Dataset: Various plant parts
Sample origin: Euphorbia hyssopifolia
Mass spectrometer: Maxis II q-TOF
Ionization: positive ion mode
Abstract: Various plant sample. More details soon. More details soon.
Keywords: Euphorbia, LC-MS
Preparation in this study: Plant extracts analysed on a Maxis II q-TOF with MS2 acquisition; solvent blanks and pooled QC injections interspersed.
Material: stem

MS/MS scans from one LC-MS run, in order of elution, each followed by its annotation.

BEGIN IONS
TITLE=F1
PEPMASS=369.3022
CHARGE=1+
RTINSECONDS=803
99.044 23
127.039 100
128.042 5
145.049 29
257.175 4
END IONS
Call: C22H41O4+; most likely C22H40O4 as [M+H]+. No structure assigned.
Peak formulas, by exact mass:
99.044 = C5H7O2+
127.039 = C6H7O3+
145.049 = C6H9O4+

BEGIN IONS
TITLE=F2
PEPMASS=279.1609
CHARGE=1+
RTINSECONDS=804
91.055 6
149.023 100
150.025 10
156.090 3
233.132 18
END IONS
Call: C16H23O4+; most likely C16H22O4 as [M+H]+. No structure assigned.
Candidates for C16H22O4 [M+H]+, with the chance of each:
Dibutyl phthalate, CCCCOC(=O)c1ccccc1C(=O)OCCCC (0.11)
Diisobutyl phthalate, CC(C)COC(=O)c1ccccc1C(=O)OCC(C)C (0.06)
Octyl hydrogen phthalate, CCCCCCCCOC(=O)c1ccccc1C(=O)O (0.04)
other (0.79)
Peak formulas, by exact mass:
149.023 = C8H5O3+

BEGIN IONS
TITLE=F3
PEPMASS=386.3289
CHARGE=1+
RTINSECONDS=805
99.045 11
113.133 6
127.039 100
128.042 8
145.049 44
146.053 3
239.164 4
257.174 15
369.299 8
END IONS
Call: C22H44NO4+; most likely C22H40O4 as [M+NH4]+. No structure assigned.
Peak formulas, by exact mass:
99.045 = C5H7O2+
113.133 = C8H17+
127.039 = C6H7O3+
145.049 = C6H9O4+
257.174 = C14H25O4+
369.299 = C22H41O4+ (loss of NH3)

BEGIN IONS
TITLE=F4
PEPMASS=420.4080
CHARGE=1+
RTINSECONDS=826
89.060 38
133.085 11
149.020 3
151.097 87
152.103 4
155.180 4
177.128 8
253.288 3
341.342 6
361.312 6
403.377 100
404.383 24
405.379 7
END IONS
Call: C24H54NO4+; most likely C24H50O4 as [M+NH4]+. No structure assigned.
Candidates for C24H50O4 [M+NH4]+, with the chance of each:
2-[2-(2-octadecoxyethoxy)ethoxy]ethanol, CCCCCCCCCCCCCCCCCCOCCOCCOCCO (0.50)
CC(C)CCCCCCCCCCCCCCCOCCOCCOCCO (in silico) (0.03)
other (0.47)
Peak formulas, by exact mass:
151.097 = C6H15O4+
155.180 = C11H23+
341.342 = C22H45O2+ (loss of C2H9NO2)
403.377 = C24H51O4+ (loss of NH3)

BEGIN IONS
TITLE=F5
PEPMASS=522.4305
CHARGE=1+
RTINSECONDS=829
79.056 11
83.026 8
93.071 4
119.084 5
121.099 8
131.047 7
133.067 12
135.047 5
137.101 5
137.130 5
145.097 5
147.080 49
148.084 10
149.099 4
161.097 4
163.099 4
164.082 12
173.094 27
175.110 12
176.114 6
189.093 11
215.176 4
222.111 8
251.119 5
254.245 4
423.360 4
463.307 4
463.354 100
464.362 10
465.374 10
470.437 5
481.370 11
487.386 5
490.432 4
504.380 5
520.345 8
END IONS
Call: Ion formula C30H56N3O4+; adduct and structure open. Another ion of the same compound would help confirm this.
Peak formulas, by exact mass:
145.097 = C6H13N2O2+
147.080 = C10H11O+
161.097 = C11H13O+
164.082 = C8H10N3O+
173.094 = C10H11N3+•
175.110 = C10H13N3+•
215.176 = C11H23N2O2+
463.354 = C27H47N2O4+ (loss of C3H9N)
